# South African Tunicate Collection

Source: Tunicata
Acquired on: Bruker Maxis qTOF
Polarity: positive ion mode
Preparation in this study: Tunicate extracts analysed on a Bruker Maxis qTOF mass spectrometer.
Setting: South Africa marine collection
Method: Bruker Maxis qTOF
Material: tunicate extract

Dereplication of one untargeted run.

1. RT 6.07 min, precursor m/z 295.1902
{"peakList": [[267.197,100,"C16H27O3+"],[221.118,67,"C13H17O3+"],[193.124,56,"C12H17O2+"],[239.127,52,"C13H19O4+"],[295.193,46,"C17H27O4+ (precursor)"],[133.099,24],[249.183,22],[183.065,20,"C9H11O4+"],[165.055,20,"C9H9O3+"],[293.177,18]]}
Interpretation: The ion is C17H27O4+. Confidence 0.99.

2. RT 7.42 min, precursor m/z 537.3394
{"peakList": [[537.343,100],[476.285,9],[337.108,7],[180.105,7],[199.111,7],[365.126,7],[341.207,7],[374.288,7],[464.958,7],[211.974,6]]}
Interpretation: No annotation.

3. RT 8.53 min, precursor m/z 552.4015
{"peakList": [[552.400,100,"C28H59NO7P+ (precursor)"],[184.074,80,"C5H15NO4P+"],[104.107,24,"C5H14NO+"],[258.112,11],[369.338,9,"C23H45O3+"],[166.061,8],[185.078,8],[297.240,8],[534.392,8,"C28H57NO6P+"],[311.258,7,"C19H35O3+"]]}
Interpretation: Fragments are those of a lysophosphatidylcholine. Mass fits LPC 20:0, C28H58NO7P, as [M+H]+.

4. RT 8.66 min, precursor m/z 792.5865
{"peakList": [[184.073,100,"C5H15NO4P+"],[792.595,22,"C46H83NO7P+ (precursor)"],[168.079,19,"C5H15NO3P+"],[344.354,12,"C21H46NO2+"],[185.078,11],[503.225,8],[111.000,7],[232.157,7],[104.113,7],[411.290,7]]}
Interpretation: ether phosphatidylcholine; PC O-38:6; C46H82NO7P; [M+H]+.

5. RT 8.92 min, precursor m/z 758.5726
{"peakList": [[184.074,100,"C5H15NO4P+"],[758.571,30,"C42H81NO8P+ (precursor)"],[577.519,12,"C37H69O4+"],[429.253,7],[365.199,7],[756.575,7],[378.332,6],[742.527,6],[728.353,6],[458.267,6,"C23H41NO6P+"]]}
Interpretation: Fragments are those of a phosphatidylcholine. Mass fits PC 34:2, C42H80NO8P, as [M+H]+.

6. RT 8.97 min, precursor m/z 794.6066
{"peakList": [[184.074,100,"C5H15NO4P+"],[792.592,22],[168.077,13],[794.604,9,"C46H85NO7P+ (precursor)"],[169.077,7],[792.669,7],[791.659,7],[611.528,5],[651.531,5],[344.359,5]]}
Interpretation: Lipid: PC O-38:5 (C46H84NO7P, [M+H]+).

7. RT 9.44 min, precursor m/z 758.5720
{"peakList": [[184.074,100,"C5H15NO4P+"],[758.571,32,"C42H81NO8P+ (precursor)"],[577.560,17],[756.544,12],[339.288,10,"C21H39O3+"],[576.528,9],[144.067,8],[185.076,8],[341.269,7,"C20H37O4+"],[756.084,7]]}
Interpretation: Level 3: PC 34:2 | C42H80NO8P | [M+H]+. Only the total of carbons and double bonds is known.

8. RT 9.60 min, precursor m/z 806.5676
{"peakList": [[184.074,100,"C5H15NO4P+"],[806.568,26,"C46H81NO8P+ (precursor)"],[168.078,8,"C5H15NO3P+"],[185.078,8],[516.326,4],[124.998,3],[517.330,3],[803.594,3],[169.084,2],[463.299,2]]}
Interpretation: phosphatidylcholine; PC 38:6; C46H80NO8P; [M+H]+.
